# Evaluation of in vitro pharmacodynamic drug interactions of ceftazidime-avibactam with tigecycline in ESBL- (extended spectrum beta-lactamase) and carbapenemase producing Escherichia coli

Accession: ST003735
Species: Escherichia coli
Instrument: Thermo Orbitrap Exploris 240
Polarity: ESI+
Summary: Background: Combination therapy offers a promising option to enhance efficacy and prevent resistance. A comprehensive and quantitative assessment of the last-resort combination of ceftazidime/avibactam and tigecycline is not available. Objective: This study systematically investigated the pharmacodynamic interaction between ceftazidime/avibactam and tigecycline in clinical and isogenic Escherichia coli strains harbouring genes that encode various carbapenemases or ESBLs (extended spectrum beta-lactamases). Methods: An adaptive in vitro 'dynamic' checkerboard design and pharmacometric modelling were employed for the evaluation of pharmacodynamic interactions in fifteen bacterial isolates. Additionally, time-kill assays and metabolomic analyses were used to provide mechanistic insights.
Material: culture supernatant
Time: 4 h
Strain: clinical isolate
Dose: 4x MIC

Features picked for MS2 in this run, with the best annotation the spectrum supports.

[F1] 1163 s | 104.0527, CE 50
**large, above 20% of base peak** 56.0494 [C3H6N+ loss of CH4S], 61.0106 [C2H5S+ loss of C2H5N]
**small, below 20%** 87.0437, 58.0651 [C3H8N+ loss of CH2S], 57.0335
Annotation: Ion C4H10NS+, likely [M+H]+ of C4H9NS; structure open. Confidence 0.93.
Candidates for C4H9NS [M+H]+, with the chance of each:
  CSCCC=N (in silico) (0.17)
  1-(methylsulfanylmethyl)aziridine, CSCN1CC1 (0.10)
  N-(methylsulfanylmethyl)ethenamine, C=CNCSC (0.05)
  something else (0.68)

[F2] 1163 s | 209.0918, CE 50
**large, above 20% of base peak** 70.0651 [C4H8N+], 84.0446 [C4H6NO+], 125.0706 [C6H9N2O+ loss of C4H4O2], 181.0960
**small, below 20%** 63.8853, 151.0425, 123.0919 [C7H11N2+ loss of C3H2O3]
Annotation: Composition C10H13N2O3+; not identified further. Confidence 1.00.
Candidates, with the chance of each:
  1,7-diazatricyclo[7.3.0.03,7]dodecane-2,6,8-trione, O=C1C2CCC(=O)N2C(=O)C2CCCN12 as [M+H]+ (0.21)
  Cyclo(Pro-Glu), O=C(O)CCC1NC(=O)C2CCCN2C1=O as [M+H-H2O]+ (0.10)
  PyroGlu-Pro, O=C1CCC(C(=O)N2CCCC2C(=O)O)N1 as [M+H-H2O]+ (0.06)
  something else (0.63)

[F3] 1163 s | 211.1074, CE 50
**large, above 20% of base peak** 98.0599 [C5H8NO+], 70.0650 [C4H8N+]
**small, below 20%** 86.0964 [C5H12N+], 72.0808 [C4H10N+], 111.0557 [C5H7N2O+], 126.0546 [C6H8NO2+ loss of C4H7NO], 84.0446 [C4H6NO+], 115.1510
Annotation: Composition C10H15N2O3+; not identified further. Confidence 0.99.
Candidates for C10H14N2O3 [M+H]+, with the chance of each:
  Cyclic-Pro-hyp, O=C1C2CC(O)CN2C(=O)C2CCCN12 (0.10)
  something else (0.90)

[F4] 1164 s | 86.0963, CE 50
**large, above 20% of base peak** 86.0963 [C5H12N+ (precursor)], 44.0494 [C2H6N+ loss of C3H6]
**small, below 20%** 69.0698 [C5H9+ loss of NH3], 41.0385 [C3H5+ loss of C2H7N], 43.0541 [C3H7+ loss of C2H5N], 57.0572, 69.0334, 42.0337 [C2H4N+ loss of C3H8]
Annotation: Composition C5H12N+; not identified further. Possibly formed in the source. Confidence 1.00.

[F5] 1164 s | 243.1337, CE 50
**large, above 20% of base peak** 98.0964 [C6H12N+], 98.0600 [C5H8NO+], 84.0809 [C5H10N+], 84.0444 [C4H6NO+], 86.0964 [C5H12N+], 70.0651 [C4H8N+]
**small, below 20%** 197.1293 [C10H17N2O2+ loss of CH2O2]
Annotation: Composition C11H19N2O4+; not identified further. Confidence 0.99.

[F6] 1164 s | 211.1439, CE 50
**large, above 20% of base peak** 98.0600 [C5H8NO+], 70.0651 [C4H8N+], 211.1446 [C11H19N2O2+ (precursor)]
**small, below 20%** 111.0553 [C5H7N2O+], 86.0967 [C5H12N+], 183.1486 [C10H19N2O+ loss of CO]
Annotation: Composition C11H19N2O2+; not identified further. Class: Carboxylic acids and derivatives. Confidence 1.00.

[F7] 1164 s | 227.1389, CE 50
**large, above 20% of base peak** 153.1390 [C9H17N2+ loss of C2H2O3], 181.1329 [C10H17N2O+ loss of CH2O2], 70.0651 [C4H8N+], 86.0962 [C5H12N+], 58.0652 [C3H8N+], 176.7820, 125.0704 [C6H9N2O+], 197.1866, 202.9054, 72.0808 [C4H10N+], 52.0481, 113.0708 [C5H9N2O+], 162.1727
Annotation: Composition C11H19N2O3+; not identified further. Confidence 0.99.

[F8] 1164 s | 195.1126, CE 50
**large, above 20% of base peak** 70.0651 [C4H8N+], 98.0600 [C5H8NO+ loss of C5H7NO], 195.1128 [C10H15N2O2+ (precursor)]
**small, below 20%** 147.1586
Annotation: Composition C10H15N2O2+; not identified further. Confidence 0.99.

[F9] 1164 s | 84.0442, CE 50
**large, above 20% of base peak** 56.0495 [C3H6N+ loss of CO], 84.0443 [C4H6NO+ (precursor)]
**small, below 20%** 41.0383 [C3H5+ loss of HNCO]
Annotation: Composition C4H6NO+; not identified further. Confidence 0.99.

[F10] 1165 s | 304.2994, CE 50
**large, above 20% of base peak** 91.0541 [C7H7+], 58.0650 [C3H8N+], 304.2998 [C21H38N+ (precursor)]
**small, below 20%** 212.2371 [C14H30N+ loss of C7H8]
Annotation: [M]+ of C21H38N: Benzododecinium, CCCCCCCCCCCC[N+](C)(C)Cc1ccccc1, or an isomer much like it. Confidence 0.97.
Candidates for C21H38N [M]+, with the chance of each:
  Benzododecinium, CCCCCCCCCCCC[N+](C)(C)Cc1ccccc1 (0.97)
  something else (0.03)

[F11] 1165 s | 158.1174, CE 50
**large, above 20% of base peak** 112.1116 [C7H14N+ loss of CH2O2], 56.0496 [C3H6N+], 158.1180 [C8H16NO2+ (precursor)], 70.0651 [C4H8N+ loss of C4H8O2], 86.0969 [C5H12N+ loss of C3H4O2]
Annotation: Ion C8H16NO2+, likely [M+H]+ of C8H15NO2; structure open. Confidence 0.91.

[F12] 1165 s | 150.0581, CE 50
**large, above 20% of base peak** 56.0494 [C3H6N+ loss of C2H6O2S], 61.0105 [C2H5S+ loss of C3H7NO2], 104.0529 [C4H10NS+ loss of CH2O2]
**small, below 20%** 133.0319 [C5H9O2S+ loss of NH3], 102.0549 [C4H8NO2+ loss of CH4S], 87.0264 [C4H7S+ loss of CH5NO2], 74.0234 [C2H4NO2+ loss of C3H8S], 141.9125, 112.9867, 106.8708
Annotation: Neutral formula C5H11NO2S ([M+H]+); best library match Methionine, SMILES CSCCC(N)C(=O)O.
